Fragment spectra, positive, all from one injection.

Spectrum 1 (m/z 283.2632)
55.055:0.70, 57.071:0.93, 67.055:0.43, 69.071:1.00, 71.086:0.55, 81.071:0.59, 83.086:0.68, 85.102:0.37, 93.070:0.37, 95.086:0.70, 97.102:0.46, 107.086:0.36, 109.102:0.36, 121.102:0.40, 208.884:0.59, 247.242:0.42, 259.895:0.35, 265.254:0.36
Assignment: Level 3: C18H34O2 | [M+H]+ | FA 18:1 or isomer. It comes off at 442 s.
Peak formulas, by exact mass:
m/z 265.254 C18H33O+ (H2O lost)
m/z 121.102 C9H13+ (C9H22O2 lost)
m/z 109.102 C8H13+ (C10H22O2 lost)
m/z 107.086 C8H11+ (C10H24O2 lost)
m/z 97.102 C7H13+ (C11H22O2 lost)
m/z 95.086 C7H11+ (C11H24O2 lost)
m/z 93.070 C7H9+ (C11H26O2 lost)
m/z 85.102 C6H13+ (C12H22O2 lost)
m/z 83.086 C6H11+
m/z 81.071 C6H9+
m/z 71.086 C5H11+
m/z 69.071 C5H9+
m/z 67.055 C5H7+
m/z 57.071 C4H9+
m/z 55.055 C4H7+

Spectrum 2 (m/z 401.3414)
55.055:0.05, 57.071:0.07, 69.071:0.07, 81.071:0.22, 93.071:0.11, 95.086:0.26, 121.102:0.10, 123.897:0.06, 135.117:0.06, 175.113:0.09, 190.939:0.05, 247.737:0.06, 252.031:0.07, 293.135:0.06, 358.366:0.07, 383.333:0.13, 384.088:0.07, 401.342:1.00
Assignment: The ion is C27H45O2+. (p = 1.00). It comes off at 450 s.
Peak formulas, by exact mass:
m/z 401.342 C27H45O2+ (precursor)
m/z 383.333 C27H43O+ (H2O lost)
m/z 175.113 C12H15O+
m/z 135.117 C10H15+
m/z 121.102 C9H13+
m/z 95.086 C7H11+
m/z 93.071 C7H9+
m/z 81.071 C6H9+
m/z 69.071 C5H9+
m/z 57.071 C4H9+
m/z 55.055 C4H7+

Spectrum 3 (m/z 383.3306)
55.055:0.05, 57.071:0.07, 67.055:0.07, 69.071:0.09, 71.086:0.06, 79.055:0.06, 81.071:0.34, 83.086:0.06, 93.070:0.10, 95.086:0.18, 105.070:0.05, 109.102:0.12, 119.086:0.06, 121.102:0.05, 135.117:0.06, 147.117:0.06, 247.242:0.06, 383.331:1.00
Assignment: Level 3: C27H42O | [M+H]+ | CC(C)CCCC(C)C1CCC2C3=CC=C4CC(=O)CCC4(C)C3CCC21C or isomer. It comes off at 356 s.
Peak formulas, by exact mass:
m/z 383.331 C27H43O+ (precursor)
m/z 147.117 C11H15+
m/z 135.117 C10H15+
m/z 121.102 C9H13+
m/z 109.102 C8H13+
m/z 95.086 C7H11+
m/z 93.070 C7H9+
m/z 83.086 C6H11+
m/z 81.071 C6H9+
m/z 79.055 C6H7+

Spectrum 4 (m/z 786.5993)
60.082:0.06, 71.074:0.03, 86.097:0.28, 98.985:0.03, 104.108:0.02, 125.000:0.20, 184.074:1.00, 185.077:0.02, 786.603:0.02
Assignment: Lipid: PC 36:2 (C44H84NO8P, [M+H]+). It comes off at 329 s.
Peak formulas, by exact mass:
m/z 786.603 C44H85NO8P+ (precursor)
m/z 184.074 C5H15NO4P+
m/z 125.000 C2H6O4P+
m/z 86.097 C5H12N+
m/z 60.082 C3H10N+

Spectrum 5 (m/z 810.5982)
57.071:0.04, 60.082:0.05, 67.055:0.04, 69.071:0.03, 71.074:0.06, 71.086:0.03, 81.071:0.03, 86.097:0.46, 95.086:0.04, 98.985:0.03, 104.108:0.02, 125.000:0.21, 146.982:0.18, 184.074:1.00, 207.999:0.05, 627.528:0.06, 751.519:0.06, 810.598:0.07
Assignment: C46H85NO8P+; most likely C46H84NO8P as [M+H]+. No structure assigned. (p = 0.92). It comes off at 335 s.
Peak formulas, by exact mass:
m/z 810.598 C46H85NO8P+ (precursor)
m/z 184.074 C5H15NO4P+
m/z 125.000 C2H6O4P+
m/z 86.097 C5H12N+
m/z 67.055 C5H7+
m/z 60.082 C3H10N+

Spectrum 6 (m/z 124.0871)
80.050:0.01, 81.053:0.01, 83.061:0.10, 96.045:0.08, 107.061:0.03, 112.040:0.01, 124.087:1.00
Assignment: The ion is C6H10N3+. (p = 1.00). It comes off at 346 s.
Peak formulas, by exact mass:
m/z 124.087 C6H10N3+ (precursor)
m/z 107.061 C6H7N2+ (NH3 lost)
m/z 83.061 C4H7N2+ (C2H3N lost)
m/z 80.050 C5H6N+ (CH4N2 lost)

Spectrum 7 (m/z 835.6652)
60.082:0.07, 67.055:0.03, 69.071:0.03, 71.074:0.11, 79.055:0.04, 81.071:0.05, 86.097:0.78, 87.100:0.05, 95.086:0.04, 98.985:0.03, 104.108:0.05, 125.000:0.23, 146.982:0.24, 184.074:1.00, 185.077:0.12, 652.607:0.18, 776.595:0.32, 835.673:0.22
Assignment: The ion is C47H93N2NaO6P+. (p = 0.92). It comes off at 339 s.
Peak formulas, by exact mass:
m/z 835.673 C47H93N2NaO6P+ (precursor)
m/z 776.595 C44H84NNaO6P+ (C3H9N lost)
m/z 146.982 C2H5NaO4P+
m/z 104.108 C5H14NO+
m/z 95.086 C7H11+
m/z 86.097 C5H12N+
m/z 81.071 C6H9+
m/z 60.082 C3H10N+

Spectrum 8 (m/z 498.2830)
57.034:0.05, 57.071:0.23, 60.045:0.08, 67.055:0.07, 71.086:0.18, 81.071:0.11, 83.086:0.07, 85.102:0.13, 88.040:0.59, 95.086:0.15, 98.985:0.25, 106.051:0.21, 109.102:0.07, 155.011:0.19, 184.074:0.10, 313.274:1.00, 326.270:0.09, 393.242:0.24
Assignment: [M+H]+ of LPS 16:0, C22H44NO9P. (p = 0.92). It comes off at 343 s.
Peak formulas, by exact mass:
m/z 393.242 C19H38O6P+ (C3H7NO3 lost)
m/z 326.270 C19H36NO3+ (C3H9O6P lost)
m/z 313.274 C19H37O3+ (C3H8NO6P lost)
m/z 184.074 C5H15NO4P+
m/z 155.011 C3H8O5P+
m/z 109.102 C8H13+
m/z 106.051 C3H8NO3+
m/z 98.985 H4O4P+
m/z 95.086 C7H11+
m/z 88.040 C3H6NO2+
m/z 85.102 C6H13+
m/z 83.086 C6H11+
m/z 81.071 C6H9+
m/z 71.086 C5H11+
m/z 67.055 C5H7+
m/z 60.045 C2H6NO+
m/z 57.071 C4H9+
m/z 57.034 C3H5O+

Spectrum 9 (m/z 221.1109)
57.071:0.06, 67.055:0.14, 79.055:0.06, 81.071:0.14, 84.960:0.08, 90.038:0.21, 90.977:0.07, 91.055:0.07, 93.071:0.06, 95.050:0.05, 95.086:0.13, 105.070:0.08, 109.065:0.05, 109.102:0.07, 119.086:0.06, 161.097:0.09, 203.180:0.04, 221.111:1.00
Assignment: Xylazine, Cc1cccc(C)c1NC1=NCCCS1; C12H16N2S, [M+H]+. No standard was run. (p = 0.91). It comes off at 443 s.
Peak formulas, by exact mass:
m/z 221.111 C12H17N2S+ (precursor)
m/z 119.086 C9H11+ (C3H6N2S lost)
m/z 109.102 C8H13+ (C4H4N2S lost)
m/z 105.070 C8H9+ from *c1c(C)cccc1C
m/z 95.086 C7H11+ (C5H6N2S lost)
m/z 93.071 C7H9+ (C5H8N2S lost)
m/z 91.055 C7H7+ (C5H10N2S lost)
m/z 90.038 C3H8NS+ (C9H9N lost)
m/z 81.071 C6H9+ (C6H8N2S lost)
m/z 79.055 C6H7+ (C6H10N2S lost)
m/z 67.055 C5H7+ (C7H10N2S lost)
m/z 57.071 C4H9+ (C8H8N2S lost)
Ranked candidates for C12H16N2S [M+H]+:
Xylazine, Cc1cccc(C)c1NC1=NCCCS1 (0.91)
not listed (0.09)

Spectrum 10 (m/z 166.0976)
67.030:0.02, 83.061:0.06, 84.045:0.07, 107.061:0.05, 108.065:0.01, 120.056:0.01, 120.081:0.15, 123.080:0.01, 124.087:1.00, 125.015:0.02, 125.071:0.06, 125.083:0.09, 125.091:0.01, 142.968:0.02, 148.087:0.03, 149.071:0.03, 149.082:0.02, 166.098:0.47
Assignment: C8H12N3O+; most likely C8H11N3O as [M+H]+. No structure assigned. (p = 0.87). It comes off at 327 s.
Peak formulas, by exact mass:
m/z 166.098 C8H12N3O+ (precursor)
m/z 125.071 C6H9N2O+ (C2H3N lost)
m/z 124.087 C6H10N3+ (C2H2O lost)
m/z 107.061 C6H7N2+ (C2H5NO lost)
m/z 84.045 C4H6NO+ (C4H6N2 lost)
m/z 83.061 C4H7N2+ (C4H5NO lost)
Ranked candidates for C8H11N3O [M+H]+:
N-(2,5-dimethylpyrimidin-4-yl)acetamide, CC(=O)Nc1nc(C)ncc1C (in silico) (0.09)
CC(=O)Nc1cnc(C)nc1C (in silico) (0.04)
CC(=O)Nc1nc(C)cnc1C (in silico) (0.04)
not listed (0.83)

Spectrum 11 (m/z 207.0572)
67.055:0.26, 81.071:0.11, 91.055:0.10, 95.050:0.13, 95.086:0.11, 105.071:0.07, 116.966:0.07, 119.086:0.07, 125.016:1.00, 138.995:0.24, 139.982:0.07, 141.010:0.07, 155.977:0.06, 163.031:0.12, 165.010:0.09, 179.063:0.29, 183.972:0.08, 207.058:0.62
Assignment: The ion is C12H12ClO+. Another ion of the same compound would help confirm this. (p = 0.96). It comes off at 430 s.
Peak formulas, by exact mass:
m/z 207.058 C12H12ClO+ (precursor)
m/z 179.063 C11H12Cl+ (CO lost)
m/z 165.010 C9H6ClO+ (C3H6 lost)
m/z 163.031 C10H8Cl+ (C2H4O lost)
m/z 141.010 C7H6ClO+ (C5H6 lost)
m/z 138.995 C7H4ClO+ (C5H8 lost)
m/z 125.016 C7H6Cl+ (C5H6O lost)
m/z 119.086 C9H11+ (C3HClO lost)
m/z 105.071 C8H9+ (C4H3ClO lost)
m/z 95.050 C6H7O+ (C6H5Cl lost)
m/z 91.055 C7H7+ (C5H5ClO lost)
m/z 81.071 C6H9+ (C6H3ClO lost)
m/z 67.055 C5H7+ (C7H5ClO lost)

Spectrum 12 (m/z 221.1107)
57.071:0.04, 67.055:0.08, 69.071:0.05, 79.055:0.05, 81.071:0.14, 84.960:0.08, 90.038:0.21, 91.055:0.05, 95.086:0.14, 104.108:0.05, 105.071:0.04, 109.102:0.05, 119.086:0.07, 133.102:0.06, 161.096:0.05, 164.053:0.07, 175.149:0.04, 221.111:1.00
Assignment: Xylazine, Cc1cccc(C)c1NC1=NCCCS1; C12H16N2S, [M+H]+. No standard was run. (p = 0.91). It comes off at 421 s.
Peak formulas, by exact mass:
m/z 221.111 C12H17N2S+ (precursor)
m/z 164.053 C9H10NS+ (C3H7N lost)
m/z 133.102 C10H13+ (C2H4N2S lost)
m/z 119.086 C9H11+ (C3H6N2S lost)
m/z 109.102 C8H13+ (C4H4N2S lost)
m/z 105.071 C8H9+ from *c1c(C)cccc1C
m/z 95.086 C7H11+ (C5H6N2S lost)
m/z 91.055 C7H7+ (C5H10N2S lost)
m/z 90.038 C3H8NS+ (C9H9N lost)
m/z 81.071 C6H9+ (C6H8N2S lost)
m/z 79.055 C6H7+ (C6H10N2S lost)
m/z 69.071 C5H9+ (C7H8N2S lost)
m/z 67.055 C5H7+ (C7H10N2S lost)
m/z 57.071 C4H9+ (C8H8N2S lost)
Ranked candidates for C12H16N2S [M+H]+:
Xylazine, Cc1cccc(C)c1NC1=NCCCS1 (0.91)
not listed (0.09)

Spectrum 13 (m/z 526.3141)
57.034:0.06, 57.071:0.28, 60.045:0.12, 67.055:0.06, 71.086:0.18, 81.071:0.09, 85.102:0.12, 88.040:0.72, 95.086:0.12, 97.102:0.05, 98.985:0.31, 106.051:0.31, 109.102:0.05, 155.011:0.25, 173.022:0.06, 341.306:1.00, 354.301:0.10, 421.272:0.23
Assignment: [M+H]+ of LPS 18:0, C24H48NO9P. (p = 0.95). It comes off at 354 s.
Peak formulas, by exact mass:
m/z 421.272 C21H42O6P+ (C3H7NO3 lost)
m/z 354.301 C21H40NO3+ (C3H9O6P lost)
m/z 341.306 C21H41O3+ (C3H8NO6P lost)
m/z 173.022 C3H10O6P+
m/z 155.011 C3H8O5P+
m/z 109.102 C8H13+
m/z 106.051 C3H8NO3+
m/z 98.985 H4O4P+
m/z 97.102 C7H13+
m/z 95.086 C7H11+
m/z 88.040 C3H6NO2+
m/z 85.102 C6H13+
m/z 81.071 C6H9+
m/z 71.086 C5H11+
m/z 67.055 C5H7+
m/z 60.045 C2H6NO+
m/z 57.071 C4H9+
m/z 57.034 C3H5O+

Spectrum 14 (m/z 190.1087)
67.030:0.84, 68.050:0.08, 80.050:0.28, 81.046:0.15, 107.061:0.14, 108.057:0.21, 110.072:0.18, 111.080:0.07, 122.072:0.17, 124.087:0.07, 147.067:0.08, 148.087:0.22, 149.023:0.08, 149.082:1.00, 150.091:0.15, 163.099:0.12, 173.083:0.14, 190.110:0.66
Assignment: The ion is C9H12N5+. (p = 0.99). It comes off at 320 s.
Peak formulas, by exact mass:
m/z 190.110 C9H12N5+ (precursor)
m/z 173.083 C9H9N4+ (NH3 lost)
m/z 163.099 C8H11N4+ (HCN lost)
m/z 150.091 C7H10N4+•
m/z 149.082 C7H9N4+ (C2H3N lost)
m/z 147.067 C7H7N4+ (C2H5N lost)
m/z 124.087 C6H10N3+ (C3H2N2 lost)
m/z 122.072 C6H8N3+ (C3H4N2 lost)
m/z 110.072 C5H8N3+ (C4H4N2 lost)
m/z 108.057 C5H6N3+ (C4H6N2 lost)
m/z 107.061 C6H7N2+ (C3H5N3 lost)
m/z 81.046 C4H5N2+ (C5H7N3 lost)
m/z 80.050 C5H6N+ (C4H6N4 lost)
m/z 68.050 C4H6N+ (C5H6N4 lost)
m/z 67.030 C3H3N2+ (C6H9N3 lost)

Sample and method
Source: Mus musculus
MS platform: Q Exactive Plus
Study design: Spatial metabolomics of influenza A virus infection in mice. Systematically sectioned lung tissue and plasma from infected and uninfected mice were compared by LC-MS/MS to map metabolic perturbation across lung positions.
Material: lung tissue
Method: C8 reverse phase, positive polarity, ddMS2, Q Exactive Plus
Health: influenza
Latitude and longitude as deposited: 35.19 N, 97.44 W
Extract: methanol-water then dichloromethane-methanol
Treatment: influenza A virus infection
Title: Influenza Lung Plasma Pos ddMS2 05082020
